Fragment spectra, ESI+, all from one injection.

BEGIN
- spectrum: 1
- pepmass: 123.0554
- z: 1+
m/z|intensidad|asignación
78.0333|179|C5H4N+ (loss of CH3NO)
80.0496|780|C5H6N+ (loss of HNCO)
81.0513|41|
83.0614|35|
96.0450|130|C5H6NO+ (loss of HCN)
106.0272|26|
123.0554|999|C6H7N2O+ precursor
END
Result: Nicotinamide, NC(=O)c1cccnc1; C6H6N2O, [M+H]+. No standard was run. Class: Pyridines and derivatives. (p = 0.90). It comes off at 5.0 min.
Ranked candidates for C6H6N2O [M+H]+: Nicotinamide, NC(=O)c1cccnc1 (0.90) | other (0.10)

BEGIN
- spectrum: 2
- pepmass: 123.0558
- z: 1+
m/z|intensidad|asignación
78.0345|182|C5H4N+ (loss of CH3NO)
80.0496|788|C5H6N+ (loss of HNCO)
83.0587|20|
96.0441|178|C5H6NO+ (loss of HCN)
106.0286|26|
123.0556|999|C6H7N2O+ precursor
END
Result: Nicotinamide, NC(=O)c1cccnc1; C6H6N2O, [M+H]+. No standard was run. (p = 0.90). It comes off at 5.0 min.
Ranked candidates for C6H6N2O [M+H]+: Nicotinamide, NC(=O)c1cccnc1 (0.90) | other (0.10)

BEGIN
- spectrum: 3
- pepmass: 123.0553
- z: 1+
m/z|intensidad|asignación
78.0351|68|C5H4N+ (loss of CH3NO)
80.0489|557|C5H6N+ (loss of HNCO)
81.0531|18|
83.0582|18|
96.0449|135|C5H6NO+ (loss of HCN)
105.0449|21|
106.0319|21|
111.0282|18|
123.0552|999|C6H7N2O+ precursor
END
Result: Nicotinamide, NC(=O)c1cccnc1; C6H6N2O, [M+H]+. No standard was run. (p = 0.91). It comes off at 5.0 min.
Ranked candidates for C6H6N2O [M+H]+: Nicotinamide, NC(=O)c1cccnc1 (0.91) | other (0.09)

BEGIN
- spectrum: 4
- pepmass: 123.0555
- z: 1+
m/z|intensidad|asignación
78.0341|132|C5H4N+ (loss of CH3NO)
80.0496|513|C5H6N+ (loss of HNCO)
83.0577|14|
96.0430|49|
105.0429|11|
106.0264|26|
111.0324|16|
123.0555|999|C6H7N2O+ precursor
END
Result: Nicotinamide, NC(=O)c1cccnc1; C6H6N2O, [M+H]+. No standard was run. (p = 0.91). It comes off at 5.0 min.
Ranked candidates for C6H6N2O [M+H]+: Nicotinamide, NC(=O)c1cccnc1 (0.91) | other (0.09)

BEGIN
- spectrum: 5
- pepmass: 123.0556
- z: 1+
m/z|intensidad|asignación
78.0347|124|C5H4N+ (loss of CH3NO)
79.0396|16|
80.0498|547|C5H6N+ (loss of HNCO)
81.0541|23|
83.0602|28|
96.0444|91|C5H6NO+ (loss of HCN)
106.0288|18|
106.0496|12|
123.0558|999|C6H7N2O+ precursor
END
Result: Nicotinamide, NC(=O)c1cccnc1; C6H6N2O, [M+H]+. No standard was run. Class: Pyridines and derivatives. (p = 0.90). It comes off at 5.1 min.
Ranked candidates for C6H6N2O [M+H]+: Nicotinamide, NC(=O)c1cccnc1 (0.90) | other (0.10)

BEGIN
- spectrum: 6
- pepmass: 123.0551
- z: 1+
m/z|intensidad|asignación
78.0335|106|C5H4N+ (loss of CH3NO)
80.0491|839|C5H6N+ (loss of HNCO)
81.0506|20|
83.0607|45|
96.0442|120|C5H6NO+ (loss of HCN)
106.0296|35|C6H4NO+ (loss of NH3)
123.0553|999|C6H7N2O+ precursor
END
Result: Nicotinamide, NC(=O)c1cccnc1; C6H6N2O, [M+H]+. No standard was run. Class: Pyridines and derivatives. (p = 0.90). It comes off at 5.1 min.
Ranked candidates for C6H6N2O [M+H]+: Nicotinamide, NC(=O)c1cccnc1 (0.90) | other (0.10)

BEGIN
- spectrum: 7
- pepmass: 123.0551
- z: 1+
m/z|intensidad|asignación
78.0369|56|
80.0497|539|C5H6N+ (loss of HNCO)
81.0513|57|
83.0610|12|
96.0440|170|C5H6NO+ (loss of HCN)
105.0465|21|
106.0308|31|
106.0522|12|
123.0555|999|C6H7N2O+ precursor
END
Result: Nicotinamide, NC(=O)c1cccnc1; C6H6N2O, [M+H]+. No standard was run. (p = 0.90). It comes off at 5.3 min.
Ranked candidates for C6H6N2O [M+H]+: Nicotinamide, NC(=O)c1cccnc1 (0.90) | other (0.10)

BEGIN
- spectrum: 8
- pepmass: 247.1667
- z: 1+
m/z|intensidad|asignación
83.0583|262|
107.0601|110|C6H7N2+
124.0872|999|C6H10N3+
125.0843|41|
134.0945|121|
145.0846|73|
148.0840|57|
165.1139|73|C8H13N4+ (loss of C4H6N2)
188.1431|84|
206.1419|182|C10H16N5+ (loss of C2H3N)
247.1699|84|
END
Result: Ion formula C12H19N6+; adduct and structure open. (p = 0.97). It comes off at 5.5 min.

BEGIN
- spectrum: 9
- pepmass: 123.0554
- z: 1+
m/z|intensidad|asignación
78.0334|165|C5H4N+ (loss of CH3NO)
79.0392|19|
80.0494|689|C5H6N+ (loss of HNCO)
81.0528|40|
96.0448|126|C5H6NO+ (loss of HCN)
99.9481|36|
105.0447|20|
106.0278|41|C6H4NO+ (loss of NH3)
123.0556|999|C6H7N2O+ precursor
END
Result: Nicotinamide, NC(=O)c1cccnc1; C6H6N2O, [M+H]+. No standard was run. Class: Pyridines and derivatives. (p = 0.90). It comes off at 6.7 min.
Ranked candidates for C6H6N2O [M+H]+: Nicotinamide, NC(=O)c1cccnc1 (0.90) | other (0.10)

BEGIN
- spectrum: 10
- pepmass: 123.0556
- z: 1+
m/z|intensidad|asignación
78.0341|128|C5H4N+ (loss of CH3NO)
80.0497|784|C5H6N+ (loss of HNCO)
81.0520|23|
96.0446|145|C5H6NO+ (loss of HCN)
97.0480|19|
99.9481|70|
106.0287|56|C6H4NO+ (loss of NH3)
123.0556|999|C6H7N2O+ precursor
END
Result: Nicotinamide, NC(=O)c1cccnc1; C6H6N2O, [M+H]+. No standard was run. (p = 0.90). It comes off at 6.7 min.
Ranked candidates for C6H6N2O [M+H]+: Nicotinamide, NC(=O)c1cccnc1 (0.90) | other (0.10)

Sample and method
Organism: Mus musculus
Acquired on: maXis
Material: heart tissue
Health: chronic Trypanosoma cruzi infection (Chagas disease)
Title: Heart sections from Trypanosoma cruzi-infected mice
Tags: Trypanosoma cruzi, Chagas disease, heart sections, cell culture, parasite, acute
